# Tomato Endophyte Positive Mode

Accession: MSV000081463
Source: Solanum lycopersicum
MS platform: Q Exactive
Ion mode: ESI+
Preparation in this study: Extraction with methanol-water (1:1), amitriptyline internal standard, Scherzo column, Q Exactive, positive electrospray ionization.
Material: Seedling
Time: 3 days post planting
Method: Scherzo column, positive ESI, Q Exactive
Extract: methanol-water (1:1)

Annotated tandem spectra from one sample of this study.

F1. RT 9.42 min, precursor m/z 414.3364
70.0654 ... 4.3 <C4H8N+>
86.0601 ... 7.5 <C4H8NO+>
93.0698 ... 2.9
95.0854 ... 5.4 <C7H11+>
98.0964 ... 3.0 <C6H12N+>
105.0699 ... 2.8
116.1069 ... 23.3 <C6H14NO+>
119.0855 ... 5.3 <C9H11+>
124.1122 ... 2.7
126.1276 ... 5.4 <C8H16N+>
137.0959 ... 2.8
143.1068 ... 3.5 <C8H15O2+>
157.0132 ... 5.6
161.1325 ... 21.6 <C12H17+>
196.1695 ... 6.4 <C12H22NO+>
214.1801 ... 75.3 <C12H24NO2+>
253.1951 ... 2.7
271.2053 ... 8.6 <C19H27O+>
280.1902 ... 3.2
316.2114 ... 29.4
396.3255 ... 13.8 <C27H42NO+ (H2O lost)>
414.3362 ... 100.0 <C27H44NO2+ (precursor)>
C27H44NO2+; most likely C27H43NO2 as [M+H]+. No structure assigned. Class: Steroids and steroid derivatives. (p = 0.90).
Chance of each structure for C27H43NO2 [M+H]+: Solasodine, CC1CCC2(NC1)OC1CC3C4CC=C5CC(O)CCC5(C)C4CCC3(C)C1C2C 22% | CC1CCC2(NC1)OC1CC3C4CCC5CCC=C(O)C5(C)C4CCC3(C)C1C2C 8% | none of these 70%

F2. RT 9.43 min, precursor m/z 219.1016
91.0542 ... 8.3 <C7H7+>
105.0700 ... 6.9 <C8H9+>
129.0698 ... 27.3 <C10H9+ (C3H6O3 lost)>
131.0855 ... 38.3 <C10H11+ (C3H4O3 lost)>
133.1013 ... 7.7 <C10H13+ (C3H2O3 lost)>
134.9965 ... 6.3
141.0698 ... 25.3 <C11H9+ (C2H6O3 lost)>
145.1012 ... 8.3 <C11H13+ (C2H2O3 lost)>
157.0648 ... 22.0 <C11H9O+ (C2H6O2 lost)>
158.0728 ... 13.2 <C11H10O+•>
159.0805 ... 30.6 <C11H11O+ (C2H4O2 lost)>
159.1169 ... 11.4
161.0960 ... 6.9 <C11H13O+ (C2H2O2 lost)>
169.0648 ... 15.7 <C12H9O+ (CH6O2 lost)>
173.1325 ... 6.6
174.0676 ... 59.3 <C11H10O2+•>
175.0753 ... 9.7 <C11H11O2+ (C2H4O lost)>
186.0675 ... 15.0 <C12H10O2+•>
189.0910 ... 100.0 <C12H13O2+ (CH2O lost)>
191.1065 ... 8.8 <C12H15O2+ (CO lost)>
201.0910 ... 40.0 <C13H13O2+ (H2O lost)>
219.1013 ... 98.6 <C13H15O3+ (precursor)>
The ion is C13H15O3+. (p = 1.00)

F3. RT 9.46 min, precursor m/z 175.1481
81.0700 ... 6.1 <C6H9+ (C7H10 lost)>
83.0857 ... 1.9
91.0542 ... 8.2 <C7H7+ (C6H12 lost)>
93.0700 ... 2.3
95.0855 ... 6.3 <C7H11+ (C6H8 lost)>
105.0699 ... 14.5 <C8H9+ (C5H10 lost)>
107.0855 ... 3.8 <C8H11+ (C5H8 lost)>
115.0543 ... 2.0
117.0698 ... 3.4 <C9H9+ (C4H10 lost)>
119.0855 ... 62.6 <C9H11+ (C4H8 lost)>
121.1014 ... 1.5
129.0697 ... 1.9
131.0856 ... 2.0
132.0570 ... 3.8
133.1012 ... 61.1 <C10H13+ (C3H6 lost)>
145.1011 ... 4.0 <C11H13+ (C2H6 lost)>
147.0804 ... 4.1
147.1168 ... 12.9 <C11H15+ (C2H4 lost)>
160.0519 ... 2.9
160.1247 ... 3.5
173.1325 ... 2.4
175.1481 ... 100.0 <C13H19+ (precursor)>
The ion is C13H19+. (p = 1.00).
Chance of each structure for C13H20O [M+H-H2O]+: 2,5,5-trimethyl-1,3,6,7-tetrahydronaphthalen-2-ol, CC1(O)CC=C2C(=CCCC2(C)C)C1 12% | CC1=CC2=CC(O)CC(C)(C)C2CC1 (in silico) 3% | none of these 85%

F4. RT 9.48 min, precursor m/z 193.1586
81.0336 ... 5.1 <C5H5O+>
81.0699 ... 7.3 <C6H9+>
83.0492 ... 9.7 <C5H7O+>
91.0542 ... 6.6 <C7H7+>
93.0699 ... 6.7 <C7H9+>
95.0491 ... 16.6 <C6H7O+ (C7H14 lost)>
95.0855 ... 20.2 <C7H11+ (C6H10O lost)>
105.0698 ... 17.8 <C8H9+ (C5H12O lost)>
107.0855 ... 9.6 <C8H11+ (C5H10O lost)>
109.1012 ... 21.9 <C8H13+ (C5H8O lost)>
111.0440 ... 14.2
119.0855 ... 51.7 <C9H11+ (C4H10O lost)>
121.1012 ... 5.0 <C9H13+ (C4H8O lost)>
129.0546 ... 10.2
133.0650 ... 4.9
133.1011 ... 67.4 <C10H13+ (C3H8O lost)>
135.1167 ... 18.3 <C10H15+ (C3H6O lost)>
137.0960 ... 7.6 <C9H13O+ (C4H8 lost)>
147.1167 ... 20.2 <C11H15+ (C2H6O lost)>
149.1325 ... 5.3 <C11H17+ (C2H4O lost)>
175.1481 ... 100.0 <C13H19+ (H2O lost)>
193.1586 ... 19.0 <C13H21O+ (precursor)>
The ion is C13H21O+. (p = 1.00).
Chance of each structure for C13H20O [M+H]+: Ionone, CC(=O)C=CC1C(C)=CCCC1(C)C 11% | none of these 89%

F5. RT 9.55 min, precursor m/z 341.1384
107.0490 ... 12.0 <C7H7O+>
129.0697 ... 28.4 <C10H9+>
136.0756 ... 22.9
137.0596 ... 100.0 <C8H9O2+>
159.0804 ... 17.7 <C11H11O+>
161.0597 ... 20.5 <C10H9O2+>
167.0702 ... 32.6 <C9H11O3+>
175.0753 ... 51.0 <C11H11O2+>
187.0753 ... 65.4 <C12H11O2+>
191.0856 ... 10.3 <C15H11+>
219.0806 ... 17.2 <C16H11O+>
221.0962 ... 13.8 <C16H13O+>
223.0752 ... 15.6 <C15H11O2+>
249.0909 ... 25.7 <C17H13O2+ (C3H8O3 lost)>
251.0704 ... 22.3 <C16H11O3+ (C4H10O2 lost)>
251.1069 ... 18.7 <C17H15O2+ (C3H6O3 lost)>
277.0860 ... 12.3 <C18H13O3+ (C2H8O2 lost)>
279.1016 ... 17.1 <C18H15O3+ (C2H6O2 lost)>
281.1166 ... 43.2 <C18H17O3+ (C2H4O2 lost)>
309.1114 ... 36.2 <C19H17O4+ (CH4O lost)>
311.1276 ... 16.0 <C19H19O4+ (CH2O lost)>
341.1389 ... 33.1 <C20H21O5+ (precursor)>
The ion is C20H21O5+. (p = 1.00)
